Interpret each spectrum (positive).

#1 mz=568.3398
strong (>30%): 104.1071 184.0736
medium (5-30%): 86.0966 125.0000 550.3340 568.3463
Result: Fragments are those of a lysophosphatidylcholine. Mass fits LPC 22:6, C30H50NO7P, as [M+H]+. The chain is known only by its carbons and double bonds. It comes off at 603 s.

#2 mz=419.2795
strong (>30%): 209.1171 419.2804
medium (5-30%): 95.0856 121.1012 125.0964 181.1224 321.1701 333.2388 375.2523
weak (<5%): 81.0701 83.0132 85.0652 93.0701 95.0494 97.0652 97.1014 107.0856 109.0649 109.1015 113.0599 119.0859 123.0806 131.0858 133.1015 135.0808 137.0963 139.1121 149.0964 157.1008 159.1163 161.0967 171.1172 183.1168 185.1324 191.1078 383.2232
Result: Tentative composition C25H39O5+. Estimated probability 0.83. It comes off at 604 s.

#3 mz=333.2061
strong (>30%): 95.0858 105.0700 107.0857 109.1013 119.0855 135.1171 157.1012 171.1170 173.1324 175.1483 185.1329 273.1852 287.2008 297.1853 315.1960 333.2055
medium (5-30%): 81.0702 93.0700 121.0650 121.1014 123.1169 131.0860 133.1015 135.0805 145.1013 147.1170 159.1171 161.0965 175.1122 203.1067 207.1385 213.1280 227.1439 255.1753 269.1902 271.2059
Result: Fragment formulas: 315.1960 C20H27O3+, 109.1013 C8H13+. Level 3: related to the [M+H-H2O]+ ion of 7-hydroxy-10-(hydroxymethyl)-4,8,11,15-tetramethylbicyclo[11.2.0]pentadeca-4,8,14-trien-6-one, CC1=CC(=O)C(O)C(C)=CC(CO)C(C)CC2C=C(C)C2CC1, with +O2 (+31.9898 Da). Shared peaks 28, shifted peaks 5. Ion formula C20H29O4+. Treat the relationship as a lead only. It comes off at 607 s.

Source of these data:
Source given for the study: environmental samples
Acquired on: Q Exactive
Study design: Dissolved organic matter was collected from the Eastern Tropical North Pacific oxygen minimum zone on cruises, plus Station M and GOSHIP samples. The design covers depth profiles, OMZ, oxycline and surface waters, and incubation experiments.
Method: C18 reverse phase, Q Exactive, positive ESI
Extract: solid phase extraction (PPL), methanol
Material: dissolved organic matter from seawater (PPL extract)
Title: Lab ETNP 2017 and 2018
MassIVE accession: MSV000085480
